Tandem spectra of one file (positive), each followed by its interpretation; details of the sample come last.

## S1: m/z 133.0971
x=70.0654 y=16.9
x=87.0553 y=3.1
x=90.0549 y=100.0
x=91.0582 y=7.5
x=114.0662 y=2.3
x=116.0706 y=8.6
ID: Ion C5H13N2O2+, likely [M+H]+ of C5H12N2O2; structure open. Likely class: Carboxylic acids and derivatives. Eluted at 0.3 min.
Assigned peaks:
116.0706 C5H10NO2+ (NH3 lost)
90.0549 C3H8NO2+ (C2H5N lost)
70.0654 C4H8N+ (CH5NO2 lost)
Candidates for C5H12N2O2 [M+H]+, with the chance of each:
2-(1-aminoethylamino)propanoic acid, CC(N)NC(C)C(=O)O: 48%
2-aminoethyl (2S)-2-aminopropanoate, CC(N)C(=O)OCCN: 4%
2-aminoethyl 2-(methylamino)acetate, CNCC(=O)OCCN: 3%
something else: 45%

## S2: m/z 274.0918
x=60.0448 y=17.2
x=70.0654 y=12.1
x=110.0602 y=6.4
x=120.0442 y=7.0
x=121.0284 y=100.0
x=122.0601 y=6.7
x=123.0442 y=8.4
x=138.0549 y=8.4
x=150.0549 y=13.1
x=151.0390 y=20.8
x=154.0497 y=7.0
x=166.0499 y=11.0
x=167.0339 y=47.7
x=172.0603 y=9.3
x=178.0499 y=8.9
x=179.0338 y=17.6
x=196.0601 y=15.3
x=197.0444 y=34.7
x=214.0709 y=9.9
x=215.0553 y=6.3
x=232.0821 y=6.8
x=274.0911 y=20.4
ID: Ion formula C11H16NO7+; adduct and structure open. Eluted at 0.3 min.
Assigned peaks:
274.0911 C11H16NO7+ precursor
232.0821 C9H14NO6+ (C2H2O lost)
215.0553 C9H11O6+ (C2H5NO lost)
214.0709 C9H12NO5+ (C2H4O2 lost)
197.0444 C9H9O5+ (C2H7NO2 lost)
196.0601 C9H10NO4+ (C2H6O3 lost)
179.0338 C9H7O4+ (C2H9NO3 lost)
178.0499 C9H8NO3+ (C2H8O4 lost)
172.0603 C7H10NO4+
167.0339 C8H7O4+
166.0499 C8H8NO3+
154.0497 C7H8NO3+
151.0390 C8H7O3+
150.0549 C8H8NO2+
138.0549 C7H8NO2+
123.0442 C7H7O2+
122.0601 C7H8NO+
121.0284 C7H5O2+
120.0442 C7H6NO+
110.0602 C6H8NO+
70.0654 C4H8N+
60.0448 C2H6NO+

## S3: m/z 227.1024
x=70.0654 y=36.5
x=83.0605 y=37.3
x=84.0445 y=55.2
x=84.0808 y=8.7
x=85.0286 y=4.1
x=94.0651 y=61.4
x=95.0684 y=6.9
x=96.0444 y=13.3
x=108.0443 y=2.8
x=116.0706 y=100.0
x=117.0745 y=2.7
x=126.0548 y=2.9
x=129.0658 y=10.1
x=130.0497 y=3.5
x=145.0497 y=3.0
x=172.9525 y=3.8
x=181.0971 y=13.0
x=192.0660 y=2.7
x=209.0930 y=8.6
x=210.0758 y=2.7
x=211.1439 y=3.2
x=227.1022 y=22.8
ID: Ion formula C10H15N2O4+; adduct and structure open. Likely class: Carboxylic acids and derivatives. Eluted at 0.3 min.
Assigned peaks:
227.1022 C10H15N2O4+ precursor
209.0930 C10H13N2O3+ (H2O lost)
181.0971 C9H13N2O2+ (CH2O2 lost)
129.0658 C5H9N2O2+ (C5H6O2 lost)
116.0706 C5H10NO2+
96.0444 C5H6NO+
94.0651 C6H8N+
85.0286 C4H5O2+
84.0808 C5H10N+
84.0445 C4H6NO+
83.0605 C4H7N2+
70.0654 C4H8N+

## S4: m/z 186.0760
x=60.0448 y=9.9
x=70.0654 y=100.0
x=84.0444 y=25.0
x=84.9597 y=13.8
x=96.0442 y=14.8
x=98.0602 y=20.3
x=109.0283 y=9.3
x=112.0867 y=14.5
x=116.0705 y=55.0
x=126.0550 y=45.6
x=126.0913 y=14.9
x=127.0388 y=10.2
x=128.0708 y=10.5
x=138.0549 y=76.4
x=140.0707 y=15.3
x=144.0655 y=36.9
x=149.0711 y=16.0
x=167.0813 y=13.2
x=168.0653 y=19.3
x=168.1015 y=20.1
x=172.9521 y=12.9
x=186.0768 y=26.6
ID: Ion formula C8H12NO4+; adduct and structure open. Eluted at 0.4 min.
Assigned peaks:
186.0768 C8H12NO4+ precursor
168.0653 C8H10NO3+ (H2O lost)
144.0655 C6H10NO3+ (C2H2O lost)
140.0707 C7H10NO2+ (CH2O2 lost)
138.0549 C7H8NO2+ (CH4O2 lost)
128.0708 C6H10NO2+ (C2H2O2 lost)
127.0388 C6H7O3+ (C2H5NO lost)
126.0550 C6H8NO2+ (C2H4O2 lost)
116.0705 C5H10NO2+ (C3H2O2 lost)
109.0283 C6H5O2+ (C2H7NO2 lost)
98.0602 C5H8NO+ (C3H4O3 lost)
96.0442 C5H6NO+ (C3H6O3 lost)
84.0444 C4H6NO+
70.0654 C4H8N+
60.0448 C2H6NO+
Candidates, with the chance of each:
N-acetylglucosamine, CC(=O)NC1C(O)OC(CO)C(O)C1O as [M+H-2H2O]+: 17%
N-Acetyl-D-Mannosamine, CC(=O)NC(C=O)C(O)C(O)C(O)CO as [M+H-2H2O]+: 5%
CC(=O)NC1C2OCC(O2)C(O)C1O as [M+H-H2O]+: 3%
something else: 75%

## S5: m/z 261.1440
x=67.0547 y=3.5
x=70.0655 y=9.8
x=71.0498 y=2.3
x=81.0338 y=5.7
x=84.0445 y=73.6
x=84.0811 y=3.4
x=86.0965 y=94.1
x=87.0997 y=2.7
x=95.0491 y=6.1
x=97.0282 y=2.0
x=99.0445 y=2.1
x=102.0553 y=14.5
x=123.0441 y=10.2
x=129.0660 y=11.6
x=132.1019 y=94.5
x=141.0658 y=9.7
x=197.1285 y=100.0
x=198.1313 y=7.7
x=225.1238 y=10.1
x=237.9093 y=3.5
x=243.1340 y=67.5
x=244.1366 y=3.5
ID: Ion C11H21N2O5+, likely [M+H]+ of C11H20N2O5; structure open. Likely class: Carboxylic acids and derivatives. Eluted at 0.6 min.
Assigned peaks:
243.1340 C11H19N2O4+ (H2O lost)
225.1238 C11H17N2O3+ (2 H2O lost)
197.1285 C10H17N2O2+ (CH2O2 + H2O lost)
141.0658 C6H9N2O2+
132.1019 C6H14NO2+
129.0660 C5H9N2O2+
123.0441 C7H7O2+
102.0553 C4H8NO2+
95.0491 C6H7O+
86.0965 C5H12N+
84.0445 C4H6NO+
81.0338 C5H5O+
70.0655 C4H8N+
Candidates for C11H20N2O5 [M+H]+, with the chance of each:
glutamylisoleucine, CCC(C)C(NC(=O)C(N)CCC(=O)O)C(=O)O: 43%
Glu-Leu, CC(C)CC(NC(=O)C(N)CCC(=O)O)C(=O)O: 3%
gamma-Glu-Ile, CCC(C)C(NC(=O)CCC(N)C(=O)O)C(=O)O: 3%
something else: 51%

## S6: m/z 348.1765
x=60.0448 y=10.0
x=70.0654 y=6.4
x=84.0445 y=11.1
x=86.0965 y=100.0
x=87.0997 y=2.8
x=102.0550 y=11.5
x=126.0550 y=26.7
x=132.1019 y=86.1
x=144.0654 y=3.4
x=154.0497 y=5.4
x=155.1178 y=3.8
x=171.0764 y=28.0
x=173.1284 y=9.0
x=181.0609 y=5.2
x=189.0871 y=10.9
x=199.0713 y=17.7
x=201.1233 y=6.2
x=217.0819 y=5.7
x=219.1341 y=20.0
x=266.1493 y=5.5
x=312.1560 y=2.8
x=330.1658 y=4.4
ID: Ion C14H26N3O7+, likely [M+H]+ of C14H25N3O7; structure open. Eluted at 0.8 min.
Assigned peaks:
330.1658 C14H24N3O6+ (H2O lost)
266.1493 C13H20N3O3+ (CH6O4 lost)
219.1341 C9H19N2O4+
217.0819 C8H13N2O5+
201.1233 C9H17N2O3+
199.0713 C8H11N2O4+
189.0871 C7H13N2O4+
181.0609 C8H9N2O3+
173.1284 C8H17N2O2+
171.0764 C7H11N2O3+
154.0497 C7H8NO3+
132.1019 C6H14NO2+
126.0550 C6H8NO2+
102.0550 C4H8NO2+
86.0965 C5H12N+
84.0445 C4H6NO+
70.0654 C4H8N+
60.0448 C2H6NO+
Candidates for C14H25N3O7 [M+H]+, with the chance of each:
Glu-Ser-Leu, CC(C)CC(NC(=O)C(CO)NC(=O)C(N)CCC(=O)O)C(=O)O: 10%
Glu-Ser-Ile, CCC(C)C(NC(=O)C(CO)NC(=O)C(N)CCC(=O)O)C(=O)O: 4%
something else: 86%

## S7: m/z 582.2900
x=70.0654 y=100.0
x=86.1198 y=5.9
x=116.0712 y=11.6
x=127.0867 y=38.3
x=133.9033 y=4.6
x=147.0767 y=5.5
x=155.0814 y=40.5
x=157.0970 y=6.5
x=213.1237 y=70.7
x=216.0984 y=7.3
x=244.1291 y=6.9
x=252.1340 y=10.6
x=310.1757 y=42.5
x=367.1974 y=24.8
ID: Ion C25H40N7O9+, likely [M+H]+ of C25H39N7O9; structure open. Eluted at 0.8 min.
Assigned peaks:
252.1340 C12H18N3O3+
213.1237 C10H17N2O3+
157.0970 C7H13N2O2+
155.0814 C7H11N2O2+
147.0767 C5H11N2O3+
127.0867 C6H11N2O+
116.0712 C5H10NO2+
70.0654 C4H8N+
Candidates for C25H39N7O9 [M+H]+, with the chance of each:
NC(=O)CCC(NC(=O)C(N)CO)C(=O)NCC(=O)N1CCCC1C(=O)N1CCCC1C(=O)N1CCCC1C(=O)O (in silico): 21%
something else: 79%

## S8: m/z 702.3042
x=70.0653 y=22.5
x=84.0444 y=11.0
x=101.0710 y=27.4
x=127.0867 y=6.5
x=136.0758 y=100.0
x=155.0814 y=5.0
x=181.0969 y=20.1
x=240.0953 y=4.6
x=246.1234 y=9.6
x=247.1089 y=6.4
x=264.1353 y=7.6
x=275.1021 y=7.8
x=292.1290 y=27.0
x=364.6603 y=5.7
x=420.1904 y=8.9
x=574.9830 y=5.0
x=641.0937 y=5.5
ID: Ion C32H44N7O11+, likely [M+H]+ of C32H43N7O11; structure open. Eluted at 1.1 min.
Assigned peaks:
275.1021 C14H15N2O4+
264.1353 C13H18N3O3+
247.1089 C13H15N2O3+
246.1234 C13H16N3O2+
181.0969 C9H13N2O2+
155.0814 C7H11N2O2+
136.0758 C8H10NO+
127.0867 C6H11N2O+
101.0710 C4H9N2O+
84.0444 C4H6NO+
70.0653 C4H8N+
Candidates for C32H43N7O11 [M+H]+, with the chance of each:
CC(O)C(NC(=O)C(Cc1ccc(O)cc1)NC(=O)C(CCC(N)=O)NC(=O)C(CCC(N)=O)NC(=O)C(N)Cc1ccc(O)cc1)C(=O)O (in silico): 22%
something else: 78%

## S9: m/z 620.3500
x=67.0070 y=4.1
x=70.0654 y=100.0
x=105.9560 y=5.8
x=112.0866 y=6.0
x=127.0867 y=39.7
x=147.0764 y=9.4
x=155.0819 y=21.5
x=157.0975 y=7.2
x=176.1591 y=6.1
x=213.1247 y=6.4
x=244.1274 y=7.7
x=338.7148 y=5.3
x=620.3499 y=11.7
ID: Ion C28H46N9O7+, likely [M+H]+ of C28H45N9O7; structure open. Eluted at 1.1 min.
Assigned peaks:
620.3499 C28H46N9O7+ precursor
213.1247 C10H17N2O3+
157.0975 C7H13N2O2+
155.0819 C7H11N2O2+
147.0764 C5H11N2O3+
127.0867 C6H11N2O+
112.0866 C5H10N3+
70.0654 C4H8N+
Candidates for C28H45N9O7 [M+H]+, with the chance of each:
NCC(=O)N1CCCC1C(=O)NC(CCCN=C(N)N)C(=O)N1CCCC1C(=O)N1CCCC1C(=O)N1CCCC1C(=O)O: 36%
something else: 64%

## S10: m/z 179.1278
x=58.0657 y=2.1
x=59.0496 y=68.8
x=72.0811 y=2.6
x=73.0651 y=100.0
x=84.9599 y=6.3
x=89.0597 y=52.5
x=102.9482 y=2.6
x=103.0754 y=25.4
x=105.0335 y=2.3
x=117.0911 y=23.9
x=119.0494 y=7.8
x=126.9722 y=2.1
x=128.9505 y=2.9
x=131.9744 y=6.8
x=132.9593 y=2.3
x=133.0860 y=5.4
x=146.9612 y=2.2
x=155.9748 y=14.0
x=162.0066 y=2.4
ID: Ion C8H19O4+, likely [M+H]+ of C8H18O4; structure open. Eluted at 1.2 min.
Assigned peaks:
133.0860 C6H13O3+ (C2H6O lost)
117.0911 C6H13O2+ (C2H6O2 lost)
103.0754 C5H11O2+ (C3H8O2 lost)
89.0597 C4H9O2+ (C4H10O2 lost)
73.0651 C4H9O+
59.0496 C3H7O+

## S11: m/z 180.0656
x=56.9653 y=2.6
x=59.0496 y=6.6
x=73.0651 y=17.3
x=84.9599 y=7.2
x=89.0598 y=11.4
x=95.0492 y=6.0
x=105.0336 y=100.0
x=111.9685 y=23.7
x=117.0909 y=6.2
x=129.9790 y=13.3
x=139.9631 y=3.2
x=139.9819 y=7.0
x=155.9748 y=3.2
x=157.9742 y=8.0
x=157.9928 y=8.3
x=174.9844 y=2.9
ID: Ion formula C9H10NO3+; adduct and structure open. Eluted at 1.3 min.
Assigned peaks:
105.0336 C7H5O+ (C2H5NO2 lost)
95.0492 C6H7O+ (C3H3NO2 lost)
59.0496 C3H7O+

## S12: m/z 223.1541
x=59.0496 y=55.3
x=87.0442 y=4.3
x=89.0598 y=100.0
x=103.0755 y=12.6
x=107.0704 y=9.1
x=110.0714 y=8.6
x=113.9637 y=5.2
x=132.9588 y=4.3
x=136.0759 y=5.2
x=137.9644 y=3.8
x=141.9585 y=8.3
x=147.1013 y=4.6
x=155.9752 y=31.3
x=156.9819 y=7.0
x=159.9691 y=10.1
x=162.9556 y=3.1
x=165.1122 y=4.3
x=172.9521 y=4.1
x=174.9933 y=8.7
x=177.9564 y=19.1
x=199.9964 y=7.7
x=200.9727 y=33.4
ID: Ion C10H23O5+, likely [M+H]+ of C10H22O5; structure open. Eluted at 1.6 min.
Assigned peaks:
165.1122 C7H17O4+ (C3H6O lost)
147.1013 C7H15O3+ (C3H8O2 lost)
107.0704 C4H11O3+
103.0755 C5H11O2+
89.0598 C4H9O2+
87.0442 C4H7O2+
59.0496 C3H7O+
Candidates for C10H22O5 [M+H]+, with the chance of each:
2-[2-[2-(2-hydroxyethoxy)ethoxy]propoxy]propan-1-ol, CC(CO)OCC(C)OCCOCCO: 23%
CC(O)COC(C)COCCOCCO (in silico): 8%
something else: 69%

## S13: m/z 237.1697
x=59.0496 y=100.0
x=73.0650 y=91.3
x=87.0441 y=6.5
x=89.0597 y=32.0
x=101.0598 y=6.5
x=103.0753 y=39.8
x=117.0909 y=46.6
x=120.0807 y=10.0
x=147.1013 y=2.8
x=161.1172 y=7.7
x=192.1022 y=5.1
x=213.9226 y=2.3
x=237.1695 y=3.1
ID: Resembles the [M+H]+ spectrum of 2,5,8,11,14-Pentaoxahexadecan-16-ol (COCCOCCOCCOCCOCCO, m/z 253.1646); the precursor differs by -O. Ion C11H25O5+, neutral C11H24O5. Suggests one oxygen fewer (a deoxy form). The formula is firmer than the structure. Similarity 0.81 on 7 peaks. Eluted at 2.6 min.
Assigned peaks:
237.1695 C11H25O5+ precursor
161.1172 C8H17O3+ (C3H8O2 lost)
147.1013 C7H15O3+ (C4H10O2 lost)
117.0909 C6H13O2+
103.0753 C5H11O2+
89.0597 C4H9O2+
87.0441 C4H7O2+
73.0650 C4H9O+
59.0496 C3H7O+

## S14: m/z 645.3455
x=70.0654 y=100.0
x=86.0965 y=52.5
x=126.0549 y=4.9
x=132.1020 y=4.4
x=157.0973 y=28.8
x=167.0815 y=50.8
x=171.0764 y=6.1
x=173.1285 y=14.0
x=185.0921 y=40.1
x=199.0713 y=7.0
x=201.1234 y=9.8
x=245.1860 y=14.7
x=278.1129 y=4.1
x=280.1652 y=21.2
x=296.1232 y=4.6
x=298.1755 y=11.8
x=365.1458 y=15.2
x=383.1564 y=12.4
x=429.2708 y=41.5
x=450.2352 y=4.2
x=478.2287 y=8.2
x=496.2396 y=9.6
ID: Ion C28H49N6O11+, likely [M+H]+ of C28H48N6O11; structure open. Eluted at 2.9 min.
Assigned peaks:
496.2396 C22H34N5O8+
478.2287 C21H36NO11+
298.1755 C14H24N3O4+
296.1232 C13H18N3O5+
280.1652 C14H22N3O3+
278.1129 C13H16N3O4+
245.1860 C12H25N2O3+
201.1234 C9H17N2O3+
199.0713 C8H11N2O4+
185.0921 C8H13N2O3+
173.1285 C8H17N2O2+
171.0764 C7H11N2O3+
167.0815 C8H11N2O2+
157.0973 C7H13N2O2+
132.1020 C6H14NO2+
126.0549 C6H8NO2+
86.0965 C5H12N+
70.0654 C4H8N+

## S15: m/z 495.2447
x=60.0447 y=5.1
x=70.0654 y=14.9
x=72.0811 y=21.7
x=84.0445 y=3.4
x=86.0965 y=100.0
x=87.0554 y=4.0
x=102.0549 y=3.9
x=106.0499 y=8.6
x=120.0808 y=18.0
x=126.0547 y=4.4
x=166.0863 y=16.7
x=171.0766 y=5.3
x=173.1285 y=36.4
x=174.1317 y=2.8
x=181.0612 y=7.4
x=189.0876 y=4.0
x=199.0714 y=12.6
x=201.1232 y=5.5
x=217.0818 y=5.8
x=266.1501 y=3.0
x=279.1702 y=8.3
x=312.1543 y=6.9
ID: Ion C23H35N4O8+, likely [M+H]+ of C23H34N4O8; structure open. Eluted at 3.1 min.
Assigned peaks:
312.1543 C14H22N3O5+
279.1702 C15H23N2O3+
217.0818 C8H13N2O5+
201.1232 C9H17N2O3+
199.0714 C8H11N2O4+
189.0876 C7H13N2O4+
181.0612 C8H9N2O3+
173.1285 C8H17N2O2+
171.0766 C7H11N2O3+
166.0863 C9H12NO2+
126.0547 C6H8NO2+
120.0808 C8H10N+
106.0499 C3H8NO3+
86.0965 C5H12N+
72.0811 C4H10N+
70.0654 C4H8N+
60.0447 C2H6NO+
Candidates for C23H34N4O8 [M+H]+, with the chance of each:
CC(C)CC(NC(=O)C(CO)NC(=O)C(N)CCC(=O)O)C(=O)NC(Cc1ccccc1)C(=O)O (in silico): 20%
something else: 80%

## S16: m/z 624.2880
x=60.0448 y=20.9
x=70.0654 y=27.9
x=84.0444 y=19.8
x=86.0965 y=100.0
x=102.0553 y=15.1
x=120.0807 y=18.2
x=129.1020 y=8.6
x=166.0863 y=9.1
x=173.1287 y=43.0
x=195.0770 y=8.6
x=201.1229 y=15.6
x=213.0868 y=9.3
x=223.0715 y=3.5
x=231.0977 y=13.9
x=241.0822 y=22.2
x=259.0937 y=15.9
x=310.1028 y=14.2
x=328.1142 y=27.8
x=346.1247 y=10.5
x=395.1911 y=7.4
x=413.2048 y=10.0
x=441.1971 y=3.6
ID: Ion C28H42N5O11+, likely [M+H]+ of C28H41N5O11; structure open. Eluted at 3.1 min.
Assigned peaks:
346.1247 C13H20N3O8+
310.1028 C13H16N3O6+
259.0937 C10H15N2O6+
241.0822 C10H13N2O5+
231.0977 C9H15N2O5+
213.0868 C9H13N2O4+
201.1229 C9H17N2O3+
195.0770 C9H11N2O3+
173.1287 C8H17N2O2+
166.0863 C9H12NO2+
129.1020 C6H13N2O+
120.0807 C8H10N+
102.0553 C4H8NO2+
86.0965 C5H12N+
84.0444 C4H6NO+
70.0654 C4H8N+
60.0448 C2H6NO+
Candidates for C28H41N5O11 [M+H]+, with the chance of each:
CC(C)CC(NC(=O)C(CO)NC(=O)C(CCC(=O)O)NC(=O)C(N)CCC(=O)O)C(=O)NC(Cc1ccccc1)C(=O)O (in silico): 10%
something else: 90%

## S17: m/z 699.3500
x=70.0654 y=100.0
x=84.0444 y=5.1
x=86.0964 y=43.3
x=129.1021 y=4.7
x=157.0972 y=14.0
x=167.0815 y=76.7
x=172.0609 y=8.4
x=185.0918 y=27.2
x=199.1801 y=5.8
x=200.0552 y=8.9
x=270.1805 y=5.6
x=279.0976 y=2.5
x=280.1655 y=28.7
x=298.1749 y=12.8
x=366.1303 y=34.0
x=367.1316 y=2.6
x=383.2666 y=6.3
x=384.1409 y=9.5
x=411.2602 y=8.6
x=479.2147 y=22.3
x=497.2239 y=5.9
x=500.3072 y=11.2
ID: Ion C31H51N6O12+, likely [M+H]+ of C31H50N6O12; structure open. Eluted at 3.2 min.
Assigned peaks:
497.2239 C22H33N4O9+
366.1303 C16H20N3O7+
280.1655 C14H22N3O3+
270.1805 C13H24N3O3+
200.0552 C8H10NO5+
199.1801 C11H23N2O+
185.0918 C8H13N2O3+
167.0815 C8H11N2O2+
157.0972 C7H13N2O2+
129.1021 C6H13N2O+
86.0964 C5H12N+
84.0444 C4H6NO+
70.0654 C4H8N+

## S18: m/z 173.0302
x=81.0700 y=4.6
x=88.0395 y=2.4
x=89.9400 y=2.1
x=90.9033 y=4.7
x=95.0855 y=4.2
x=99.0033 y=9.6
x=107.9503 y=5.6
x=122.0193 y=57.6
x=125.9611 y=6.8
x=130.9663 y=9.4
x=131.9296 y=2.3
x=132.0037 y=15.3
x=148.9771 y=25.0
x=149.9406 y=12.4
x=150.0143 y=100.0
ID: No annotation. Eluted at 3.5 min.

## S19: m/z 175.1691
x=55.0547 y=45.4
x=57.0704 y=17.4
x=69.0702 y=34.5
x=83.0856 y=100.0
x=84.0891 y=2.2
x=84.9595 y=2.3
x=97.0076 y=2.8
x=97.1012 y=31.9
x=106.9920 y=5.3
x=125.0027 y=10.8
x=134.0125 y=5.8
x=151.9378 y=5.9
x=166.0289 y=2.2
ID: Ion C10H23O2+, likely [M+H]+ of C10H22O2; structure open. Likely class: Fatty Acyls. Eluted at 3.9 min.
Assigned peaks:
97.1012 C7H13+ (C3H10O2 lost)
83.0856 C6H11+ (C4H12O2 lost)
69.0702 C5H9+
57.0704 C4H9+
55.0547 C4H7+
Candidates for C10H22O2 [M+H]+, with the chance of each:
1,10-Decanediol, OCCCCCCCCCCO: 7%
3,7-dimethyloctane-1,7-diol, CC(CCO)CCCC(C)(C)O: 4%
something else: 89%

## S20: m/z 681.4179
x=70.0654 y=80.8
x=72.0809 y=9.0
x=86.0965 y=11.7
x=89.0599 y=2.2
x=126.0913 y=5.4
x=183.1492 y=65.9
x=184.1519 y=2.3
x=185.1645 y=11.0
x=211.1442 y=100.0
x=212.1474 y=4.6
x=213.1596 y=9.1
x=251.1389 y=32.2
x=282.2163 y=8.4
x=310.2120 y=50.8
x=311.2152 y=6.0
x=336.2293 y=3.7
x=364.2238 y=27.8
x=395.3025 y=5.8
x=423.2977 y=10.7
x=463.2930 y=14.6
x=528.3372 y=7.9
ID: Ion C33H57N6O9+, likely [M+H]+ of C33H56N6O9; structure open. Likely class: Carboxylic acids and derivatives. Eluted at 4.1 min.
Assigned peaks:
528.3372 C25H46N5O7+
364.2238 C19H30N3O4+
310.2120 C16H28N3O3+
251.1389 C13H19N2O3+
213.1596 C11H21N2O2+
211.1442 C11H19N2O2+
185.1645 C10H21N2O+
183.1492 C10H19N2O+
126.0913 C7H12NO+
86.0965 C5H12N+
72.0809 C4H10N+
70.0654 C4H8N+

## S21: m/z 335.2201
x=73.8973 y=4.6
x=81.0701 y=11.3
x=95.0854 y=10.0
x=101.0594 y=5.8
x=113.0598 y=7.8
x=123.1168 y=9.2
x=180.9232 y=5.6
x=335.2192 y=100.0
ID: Ion formula C18H32NaO4+; adduct and structure open. This ion alone may not settle the call. Eluted at 4.5 min.
Assigned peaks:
335.2192 C18H32NaO4+ precursor
123.1168 C9H15+
113.0598 C6H9O2+
101.0594 C5H9O2+
95.0854 C7H11+
81.0701 C6H9+

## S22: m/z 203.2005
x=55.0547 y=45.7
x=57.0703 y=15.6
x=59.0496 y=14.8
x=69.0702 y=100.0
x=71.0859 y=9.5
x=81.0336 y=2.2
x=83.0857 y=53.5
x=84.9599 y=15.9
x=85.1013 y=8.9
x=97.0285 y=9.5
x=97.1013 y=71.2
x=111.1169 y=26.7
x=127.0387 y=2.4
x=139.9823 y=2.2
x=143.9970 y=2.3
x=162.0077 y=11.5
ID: Ion C12H27O2+, likely [M+H]+ of C12H26O2; structure open. Eluted at 4.8 min.
Assigned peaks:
111.1169 C8H15+ (C4H12O2 lost)
97.1013 C7H13+
85.1013 C6H13+
83.0857 C6H11+
71.0859 C5H11+
69.0702 C5H9+
59.0496 C3H7O+
57.0703 C4H9+
55.0547 C4H7+

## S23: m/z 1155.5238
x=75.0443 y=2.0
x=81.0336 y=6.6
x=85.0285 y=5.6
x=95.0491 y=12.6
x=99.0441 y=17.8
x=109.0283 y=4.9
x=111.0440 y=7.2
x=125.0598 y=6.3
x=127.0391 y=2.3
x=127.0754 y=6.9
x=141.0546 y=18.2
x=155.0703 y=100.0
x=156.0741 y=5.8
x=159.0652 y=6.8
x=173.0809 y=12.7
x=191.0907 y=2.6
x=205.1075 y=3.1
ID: No confident match or formula. Eluted at 5.0 min.

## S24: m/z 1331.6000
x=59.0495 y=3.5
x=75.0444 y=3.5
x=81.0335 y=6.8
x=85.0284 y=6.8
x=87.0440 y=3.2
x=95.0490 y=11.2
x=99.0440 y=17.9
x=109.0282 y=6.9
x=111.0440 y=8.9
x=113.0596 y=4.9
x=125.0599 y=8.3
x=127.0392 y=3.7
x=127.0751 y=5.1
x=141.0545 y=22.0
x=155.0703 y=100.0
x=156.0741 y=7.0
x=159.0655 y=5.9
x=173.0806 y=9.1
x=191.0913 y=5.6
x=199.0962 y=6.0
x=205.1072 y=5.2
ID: Unknown. Eluted at 5.1 min.

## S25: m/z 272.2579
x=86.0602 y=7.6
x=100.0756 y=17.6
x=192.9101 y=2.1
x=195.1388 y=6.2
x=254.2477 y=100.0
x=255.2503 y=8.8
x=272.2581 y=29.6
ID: Ion C16H34NO2+, likely [M+H]+ of C16H33NO2; structure open. Eluted at 5.1 min.
Assigned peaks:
272.2581 C16H34NO2+ precursor
254.2477 C16H32NO+ (H2O lost)
100.0756 C5H10NO+
86.0602 C4H8NO+
Candidates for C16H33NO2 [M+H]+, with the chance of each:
CCCCCCCCCCCCN1CCOC(O)C1 (in silico): 11%
something else: 89%

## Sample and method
Sample origin: Homo sapiens
Mass spectrometer: Q Exactive
Preparation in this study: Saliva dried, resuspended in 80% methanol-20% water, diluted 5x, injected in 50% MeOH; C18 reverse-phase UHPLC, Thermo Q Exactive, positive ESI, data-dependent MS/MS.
Material: saliva
Time: 19:00 h
Extract: 80% methanol
Study: SEED - Saliva Dataset
Tags: saliva, human, SEED
MassIVE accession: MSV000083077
